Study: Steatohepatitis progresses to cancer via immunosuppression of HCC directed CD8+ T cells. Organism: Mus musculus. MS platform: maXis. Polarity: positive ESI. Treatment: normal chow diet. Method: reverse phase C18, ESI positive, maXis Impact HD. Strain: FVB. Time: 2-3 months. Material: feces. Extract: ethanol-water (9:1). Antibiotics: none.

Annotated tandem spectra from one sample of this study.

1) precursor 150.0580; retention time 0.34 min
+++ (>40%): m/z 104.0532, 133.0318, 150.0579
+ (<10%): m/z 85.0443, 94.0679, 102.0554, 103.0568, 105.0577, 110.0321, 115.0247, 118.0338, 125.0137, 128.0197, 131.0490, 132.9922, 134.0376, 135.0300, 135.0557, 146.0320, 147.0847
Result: [M+H]+ of C5H11NO2S: Methionine, CSCCC(N)C(=O)O. Class: Carboxylic acids and derivatives.
Possible structures for C5H11NO2S [M+H]+ (probability): Methionine, CSCCC(N)C(=O)O, p=0.91; something else, p=0.09
Fragment ions: m/z 102.0554 C4H8NO2+ (CH4S lost); m/z 104.0532 C4H10NS+ (CH2O2 lost); m/z 133.0318 C5H9O2S+ (NH3 lost); m/z 150.0579 C5H12NO2S+ (precursor)

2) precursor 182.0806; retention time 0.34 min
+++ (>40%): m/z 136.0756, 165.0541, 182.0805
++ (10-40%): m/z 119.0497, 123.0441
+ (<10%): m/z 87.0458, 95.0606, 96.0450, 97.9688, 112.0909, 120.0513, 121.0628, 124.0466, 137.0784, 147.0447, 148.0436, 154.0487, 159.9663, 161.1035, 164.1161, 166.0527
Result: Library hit: Tyrosine; C9H11NO3; [M+H]+; NC(Cc1ccc(O)cc1)C(=O)O. Belongs to Carboxylic acids and derivatives.
Fragment ions: m/z 119.0497 C8H7O+ (CH5NO2 lost); m/z 123.0441 C7H7O2+ (C2H5NO lost); m/z 136.0756 C8H10NO+ (CH2O2 lost); m/z 147.0447 C9H7O2+ (H2O + NH3 lost); m/z 165.0541 C9H9O3+ (NH3 lost); m/z 182.0805 C9H12NO3+ (precursor)

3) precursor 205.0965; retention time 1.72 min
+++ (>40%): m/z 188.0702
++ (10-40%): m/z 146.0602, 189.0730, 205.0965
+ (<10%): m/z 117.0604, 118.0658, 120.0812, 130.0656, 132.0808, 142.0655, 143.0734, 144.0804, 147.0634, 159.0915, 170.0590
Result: Putatively Tryptophan (C11H12N2O2, [M+H]+): C(N)(Cc1c[nH]c2ccccc12)C(=O)O The spectrum does not separate it from O=C(O)CNCc1c[nH]c2ccccc12. Class: Organoheterocyclic compounds / Indoles and derivatives.
Fragment ions: m/z 118.0658 C8H8N+ (C3H5NO2 lost); m/z 130.0656 C9H8N+ (C2H5NO2 lost); m/z 132.0808 C9H10N+ (C2H3NO2 lost); m/z 142.0655 C10H8N+ (CH5NO2 lost); m/z 144.0804 C10H10N+ (CH3NO2 lost); m/z 146.0602 C9H8NO+ (C2H5NO lost); m/z 159.0915 C10H11N2+ (CH2O2 lost); m/z 170.0590 C11H8NO+ (H2O + NH3 lost); m/z 188.0702 C11H10NO2+ (NH3 lost); m/z 205.0965 C11H13N2O2+ (precursor)

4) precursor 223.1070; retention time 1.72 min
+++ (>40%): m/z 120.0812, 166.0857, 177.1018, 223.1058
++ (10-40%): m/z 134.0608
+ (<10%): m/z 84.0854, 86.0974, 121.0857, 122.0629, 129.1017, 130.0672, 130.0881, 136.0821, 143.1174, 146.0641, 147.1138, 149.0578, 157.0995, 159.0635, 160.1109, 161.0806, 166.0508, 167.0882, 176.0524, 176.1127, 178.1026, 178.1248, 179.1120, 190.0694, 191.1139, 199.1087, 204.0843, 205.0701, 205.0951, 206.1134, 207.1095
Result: Formula C11H14N2O3, ion [M+H]+. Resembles Glycyl-L-phenylalanine (NCC(=O)NC(Cc1ccccc1)C(=O)O) but not peak for peak; possibly an isomer. Class: Organic acids and derivatives / Carboxylic acids and derivatives.
Fragment ions: m/z 120.0812 C8H10N+; m/z 166.0857 C9H12NO2+ (C2H3NO lost); m/z 177.1018 C10H13N2O+ (CH2O2 lost); m/z 223.1058 C11H15N2O3+ (precursor)

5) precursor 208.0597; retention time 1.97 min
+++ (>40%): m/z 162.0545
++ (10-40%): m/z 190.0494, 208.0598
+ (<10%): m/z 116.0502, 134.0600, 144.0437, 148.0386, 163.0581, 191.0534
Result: Composition C10H10NO4+; not identified further.
Fragment ions: m/z 144.0437 C9H6NO+ (CH2O2 + H2O lost); m/z 162.0545 C9H8NO2+ (CH2O2 lost); m/z 190.0494 C10H8NO3+ (H2O lost); m/z 208.0598 C10H10NO4+ (precursor)

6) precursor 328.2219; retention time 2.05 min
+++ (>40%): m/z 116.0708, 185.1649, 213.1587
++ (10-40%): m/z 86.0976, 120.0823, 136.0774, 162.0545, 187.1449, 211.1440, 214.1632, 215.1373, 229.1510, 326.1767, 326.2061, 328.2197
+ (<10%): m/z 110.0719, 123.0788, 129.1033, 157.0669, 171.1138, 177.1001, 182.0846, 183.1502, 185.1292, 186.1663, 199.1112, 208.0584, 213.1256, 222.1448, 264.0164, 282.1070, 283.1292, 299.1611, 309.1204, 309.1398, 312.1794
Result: C16H30N3O4+; most likely C16H29N3O4 as [M+H]+. No structure assigned.
Possible structures for C16H29N3O4 [M+H]+ (probability): Val-Leu-Pro, CC(C)CC(NC(=O)C(N)C(C)C)C(=O)N1CCCC1C(=O)O, p=0.04; Leu-Val-Pro, CC(C)CC(N)C(=O)NC(C(=O)N1CCCC1C(=O)O)C(C)C, p=0.04; Val-Ile-Pro, CCC(C)C(NC(=O)C(N)C(C)C)C(=O)N1CCCC1C(=O)O, p=0.03; Ile-Val-Pro, CCC(C)C(N)C(=O)NC(C(=O)N1CCCC1C(=O)O)C(C)C, p=0.03; something else, p=0.86
Fragment ions: m/z 110.0719 C5H8N3+; m/z 116.0708 C5H10NO2+; m/z 162.0545 C9H8NO2+; m/z 171.1138 C8H15N2O2+; m/z 185.1292 C9H17N2O2+; m/z 185.1649 C10H21N2O+; m/z 187.1449 C9H19N2O2+; m/z 199.1112 C14H15O+; m/z 211.1440 C11H19N2O2+; m/z 213.1587 C11H21N2O2+; m/z 222.1448 C8H20N3O4+; m/z 328.2197 C16H30N3O4+ (precursor)

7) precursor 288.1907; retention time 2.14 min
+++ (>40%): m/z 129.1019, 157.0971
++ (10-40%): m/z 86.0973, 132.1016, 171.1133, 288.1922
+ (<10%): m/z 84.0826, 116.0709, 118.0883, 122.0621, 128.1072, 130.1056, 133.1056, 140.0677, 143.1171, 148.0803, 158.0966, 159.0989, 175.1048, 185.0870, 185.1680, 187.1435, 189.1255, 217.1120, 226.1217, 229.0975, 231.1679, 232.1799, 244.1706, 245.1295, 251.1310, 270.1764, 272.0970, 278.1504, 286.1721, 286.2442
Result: C13H26N3O4+; most likely C13H25N3O4 as [M+H]+. No structure assigned.
Possible structures for C13H25N3O4 [M+H]+ (probability): Gly-Val-Leu, CC(C)CC(NC(=O)C(NC(=O)CN)C(C)C)C(=O)O, p=0.16; Gly-Leu-Val, CC(C)CC(NC(=O)CN)C(=O)NC(C(=O)O)C(C)C, p=0.11; Gly-Val-Ile, CCC(C)C(NC(=O)C(NC(=O)CN)C(C)C)C(=O)O, p=0.09; Gly-Ile-Val, CCC(C)C(NC(=O)CN)C(=O)NC(C(=O)O)C(C)C, p=0.07; something else, p=0.57
Fragment ions: m/z 86.0973 C5H12N+; m/z 129.1019 C6H13N2O+; m/z 132.1016 C6H14NO2+; m/z 143.1171 C7H15N2O+; m/z 157.0971 C7H13N2O2+; m/z 158.0966 C11H12N+; m/z 171.1133 C8H15N2O2+; m/z 288.1922 C13H26N3O4+ (precursor)

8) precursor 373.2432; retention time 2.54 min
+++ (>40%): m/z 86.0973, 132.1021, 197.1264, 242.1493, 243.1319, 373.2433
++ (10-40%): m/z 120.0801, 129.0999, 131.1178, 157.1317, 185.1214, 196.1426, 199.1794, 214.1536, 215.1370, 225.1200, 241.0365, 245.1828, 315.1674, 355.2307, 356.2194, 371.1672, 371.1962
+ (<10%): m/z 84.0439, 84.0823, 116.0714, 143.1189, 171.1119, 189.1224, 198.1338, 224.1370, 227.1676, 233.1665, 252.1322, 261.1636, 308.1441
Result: C17H33N4O5+; most likely C17H32N4O5 as [M+H]+. No structure assigned.
Fragment ions: m/z 84.0439 C4H6NO+; m/z 86.0973 C5H12N+; m/z 116.0714 C5H10NO2+; m/z 120.0801 C8H10N+; m/z 131.1178 C6H15N2O+; m/z 132.1021 C6H14NO2+; m/z 143.1189 C7H15N2O+; m/z 171.1119 C8H15N2O2+; m/z 189.1224 C8H17N2O3+; m/z 225.1200 C6H17N4O5+; m/z 242.1493 C11H20N3O3+; m/z 315.1674 C13H23N4O5+ (C4H10 lost); m/z 356.2194 C17H30N3O5+ (NH3 lost); m/z 373.2433 C17H33N4O5+ (precursor)

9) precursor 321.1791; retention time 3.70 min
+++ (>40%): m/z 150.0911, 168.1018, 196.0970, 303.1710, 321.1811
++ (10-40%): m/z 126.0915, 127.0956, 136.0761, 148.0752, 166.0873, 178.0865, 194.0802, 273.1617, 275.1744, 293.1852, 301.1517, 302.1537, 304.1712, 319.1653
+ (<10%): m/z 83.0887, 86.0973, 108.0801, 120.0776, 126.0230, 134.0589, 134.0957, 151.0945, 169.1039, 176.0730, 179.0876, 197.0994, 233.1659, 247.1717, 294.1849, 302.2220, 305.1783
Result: C17H25N2O4+; most likely C17H24N2O4 as [M+H]+. No structure assigned.
Fragment ions: m/z 86.0973 C5H12N+; m/z 108.0801 C7H10N+; m/z 126.0915 C7H12NO+; m/z 134.0957 C9H12N+; m/z 136.0761 C8H10NO+; m/z 148.0752 C9H10NO+; m/z 150.0911 C9H12NO+; m/z 168.1018 C9H14NO2+; m/z 178.0865 C10H12NO2+; m/z 194.0802 C10H12NO3+; m/z 196.0970 C10H14NO3+; m/z 233.1659 C14H21N2O+ (C3H4O3 lost); m/z 275.1744 C16H23N2O2+ (CH2O2 lost); m/z 293.1852 C16H25N2O3+ (CO lost); m/z 303.1710 C17H23N2O3+ (H2O lost); m/z 321.1811 C17H25N2O4+ (precursor)

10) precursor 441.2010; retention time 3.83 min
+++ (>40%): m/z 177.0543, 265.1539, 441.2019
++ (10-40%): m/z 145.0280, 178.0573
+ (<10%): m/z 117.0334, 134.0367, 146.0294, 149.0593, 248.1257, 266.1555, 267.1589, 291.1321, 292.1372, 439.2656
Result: [M+H]+, C24H28N2O6, N(CCCCNC(=O)C=Cc1ccc(O)c(OC)c1)C(=O)C=Cc1ccc(O)c(OC)c1, Diferuloyl putrescine [level 2]. Compound class: Phenols.
Fragment ions: m/z 117.0334 C8H5O+; m/z 145.0280 C9H5O2+; m/z 149.0593 C9H9O2+ (*C=Cc1ccc(O)c(OC)c1); m/z 177.0543 C10H9O3+ feruloyl acylium; m/z 265.1539 C14H21N2O3+ (*NCCCCNC(=O)C=Cc1ccc(O)c(OC)c1); m/z 441.2019 C24H29N2O6+ (precursor)

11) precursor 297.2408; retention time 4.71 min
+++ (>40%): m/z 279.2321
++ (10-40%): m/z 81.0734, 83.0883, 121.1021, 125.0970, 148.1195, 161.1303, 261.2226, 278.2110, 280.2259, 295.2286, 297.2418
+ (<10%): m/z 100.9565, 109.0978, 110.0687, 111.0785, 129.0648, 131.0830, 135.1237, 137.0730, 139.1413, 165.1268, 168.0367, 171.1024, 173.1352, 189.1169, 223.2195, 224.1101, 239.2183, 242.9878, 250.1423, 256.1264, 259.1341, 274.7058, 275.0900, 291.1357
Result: Composition C18H33O3+; not identified further.
Fragment ions: m/z 121.1021 C9H13+; m/z 125.0970 C8H13O+; m/z 165.1268 C11H17O+; m/z 171.1024 C9H15O3+; m/z 261.2226 C18H29O+ (2 H2O lost); m/z 279.2321 C18H31O2+ (H2O lost); m/z 297.2418 C18H33O3+ (precursor)

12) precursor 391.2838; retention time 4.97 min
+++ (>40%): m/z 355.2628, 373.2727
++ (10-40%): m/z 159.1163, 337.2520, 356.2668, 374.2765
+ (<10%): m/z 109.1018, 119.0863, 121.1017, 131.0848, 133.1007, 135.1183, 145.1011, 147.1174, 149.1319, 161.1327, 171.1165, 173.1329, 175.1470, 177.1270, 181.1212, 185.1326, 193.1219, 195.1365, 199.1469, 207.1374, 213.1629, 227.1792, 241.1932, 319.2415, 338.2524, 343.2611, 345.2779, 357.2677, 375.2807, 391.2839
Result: Composition C24H39O4+; not identified further. Class: Steroids and steroid derivatives.
Fragment ions: m/z 145.1011 C11H13+; m/z 147.1174 C11H15+; m/z 159.1163 C12H15+; m/z 161.1327 C12H17+; m/z 173.1329 C13H17+; m/z 185.1326 C14H17+; m/z 213.1629 C16H21+; m/z 337.2520 C24H33O+ (3 H2O lost); m/z 355.2628 C24H35O2+ (2 H2O lost); m/z 373.2727 C24H37O3+ (H2O lost); m/z 391.2839 C24H39O4+ (precursor)

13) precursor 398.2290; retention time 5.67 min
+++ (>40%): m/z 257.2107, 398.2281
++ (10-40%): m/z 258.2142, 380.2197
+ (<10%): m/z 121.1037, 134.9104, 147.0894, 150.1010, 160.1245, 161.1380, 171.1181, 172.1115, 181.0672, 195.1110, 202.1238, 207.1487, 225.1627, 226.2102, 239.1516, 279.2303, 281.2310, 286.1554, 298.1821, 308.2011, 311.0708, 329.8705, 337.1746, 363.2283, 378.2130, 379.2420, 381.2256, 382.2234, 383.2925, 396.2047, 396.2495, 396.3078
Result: Lipid: LPE 12:0 (C17H36NO7P, [M+H]+).
Fragment ions: m/z 257.2107 C15H29O3+; m/z 286.1554 C14H25NO3P+; m/z 380.2197 C17H35NO6P+ (H2O lost); m/z 398.2281 C17H37NO7P+ (precursor)

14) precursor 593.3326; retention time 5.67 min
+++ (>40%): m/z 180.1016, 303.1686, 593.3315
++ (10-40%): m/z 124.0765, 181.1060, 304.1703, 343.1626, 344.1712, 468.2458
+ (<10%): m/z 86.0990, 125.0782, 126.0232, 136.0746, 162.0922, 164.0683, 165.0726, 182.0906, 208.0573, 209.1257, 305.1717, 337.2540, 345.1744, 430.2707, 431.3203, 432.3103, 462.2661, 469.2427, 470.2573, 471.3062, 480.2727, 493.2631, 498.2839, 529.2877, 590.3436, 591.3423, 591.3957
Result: C33H45N4O6+; most likely C33H44N4O6 as [M+H]+. No structure assigned. Class: Tetrapyrroles and derivatives.
Possible structures for C33H44N4O6 [M+H]+ (probability): Urobilinogen, CCC1=C(C)C(Cc2[nH]c(Cc3[nH]c(CC4NC(=O)C(C)=C4CC)c(C)c3CCC(=O)O)c(CCC(=O)O)c2C)NC1=O, p=0.47; CCC1=C(C)C(Cc2[nH]c(Cc3[nH]c(CC4NC(=O)C(CC)=C4C)c(C)c3CCC(=O)O)c(CCC(=O)O)c2C)NC1=O, p=0.14; something else, p=0.39
Fragment ions: m/z 124.0765 C7H10NO+; m/z 180.1016 C10H14NO2+; m/z 343.1626 C14H23N4O6+; m/z 498.2839 C29H40NO6+ (C4H5N3 lost); m/z 593.3315 C33H45N4O6+ (precursor)

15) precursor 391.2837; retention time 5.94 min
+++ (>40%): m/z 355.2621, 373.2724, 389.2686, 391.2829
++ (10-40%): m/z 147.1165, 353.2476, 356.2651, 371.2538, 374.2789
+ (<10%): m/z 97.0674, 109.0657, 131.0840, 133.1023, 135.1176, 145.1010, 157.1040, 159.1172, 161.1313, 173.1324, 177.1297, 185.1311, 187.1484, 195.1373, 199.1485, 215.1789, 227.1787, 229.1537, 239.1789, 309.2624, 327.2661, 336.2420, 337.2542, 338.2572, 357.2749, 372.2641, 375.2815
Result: Composition C24H39O4+; not identified further. Class: Steroids and steroid derivatives.
Fragment ions: m/z 109.0657 C7H9O+; m/z 135.1176 C10H15+; m/z 145.1010 C11H13+; m/z 147.1165 C11H15+; m/z 159.1172 C12H15+; m/z 173.1324 C13H17+; m/z 187.1484 C14H19+; m/z 195.1373 C12H19O2+; m/z 199.1485 C15H19+; m/z 215.1789 C16H23+; m/z 227.1787 C17H23+; m/z 337.2542 C24H33O+ (3 H2O lost); m/z 355.2621 C24H35O2+ (2 H2O lost); m/z 373.2724 C24H37O3+ (H2O lost); m/z 391.2829 C24H39O4+ (precursor)

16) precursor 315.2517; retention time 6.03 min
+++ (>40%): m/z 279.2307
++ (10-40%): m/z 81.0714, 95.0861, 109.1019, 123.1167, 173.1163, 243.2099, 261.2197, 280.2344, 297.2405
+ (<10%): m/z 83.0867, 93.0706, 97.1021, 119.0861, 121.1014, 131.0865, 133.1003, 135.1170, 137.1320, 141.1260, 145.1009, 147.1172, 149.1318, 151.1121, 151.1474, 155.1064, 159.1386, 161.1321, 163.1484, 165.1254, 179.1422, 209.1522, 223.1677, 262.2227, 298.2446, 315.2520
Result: Composition C18H35O4+; not identified further. May be an in-source fragment.
Fragment ions: m/z 93.0706 C7H9+; m/z 95.0861 C7H11+; m/z 97.1021 C7H13+; m/z 109.1019 C8H13+; m/z 121.1014 C9H13+; m/z 123.1167 C9H15+; m/z 135.1170 C10H15+; m/z 137.1320 C10H17+; m/z 147.1172 C11H15+; m/z 155.1064 C9H15O2+; m/z 161.1321 C12H17+; m/z 173.1163 C9H17O3+; m/z 243.2099 C18H27+ (H8O4 lost); m/z 279.2307 C18H31O2+ (2 H2O lost); m/z 315.2520 C18H35O4+ (precursor)

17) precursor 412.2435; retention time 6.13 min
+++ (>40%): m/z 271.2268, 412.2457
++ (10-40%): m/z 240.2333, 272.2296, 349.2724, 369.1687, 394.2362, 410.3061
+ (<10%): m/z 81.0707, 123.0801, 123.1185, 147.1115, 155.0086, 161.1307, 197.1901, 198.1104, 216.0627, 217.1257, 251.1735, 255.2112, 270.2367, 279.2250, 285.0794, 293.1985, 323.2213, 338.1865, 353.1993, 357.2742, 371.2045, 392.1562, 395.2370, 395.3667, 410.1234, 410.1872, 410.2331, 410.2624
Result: LPE 13:0, C18H38NO7P, [M+H]+; lysophosphatidylethanolamine by its class-specific fragments.
Fragment ions: m/z 81.0707 C6H9+; m/z 123.0801 C8H11O+; m/z 197.1901 C13H25O+; m/z 216.0627 C5H15NO6P+; m/z 240.2333 C15H30NO+; m/z 271.2268 C16H31O3+; m/z 394.2362 C18H37NO6P+ (H2O lost); m/z 412.2457 C18H39NO7P+ (precursor)

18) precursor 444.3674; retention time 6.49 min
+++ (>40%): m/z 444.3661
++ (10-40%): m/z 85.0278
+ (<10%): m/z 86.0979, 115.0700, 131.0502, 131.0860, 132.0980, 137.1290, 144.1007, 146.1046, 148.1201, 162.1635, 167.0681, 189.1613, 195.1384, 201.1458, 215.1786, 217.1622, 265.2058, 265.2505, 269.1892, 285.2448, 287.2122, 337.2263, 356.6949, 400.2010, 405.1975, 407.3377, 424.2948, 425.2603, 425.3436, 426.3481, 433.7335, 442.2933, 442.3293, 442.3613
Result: CAR 18:0;O, C25H49NO5, [M+H]+; acylcarnitine by its class-specific fragments.
Fragment ions: m/z 85.0278 C4H5O2+; m/z 131.0860 C10H11+; m/z 195.1384 C12H19O2+; m/z 215.1786 C16H23+; m/z 407.3377 C25H45NO3+•; m/z 444.3661 C25H50NO5+ (precursor)
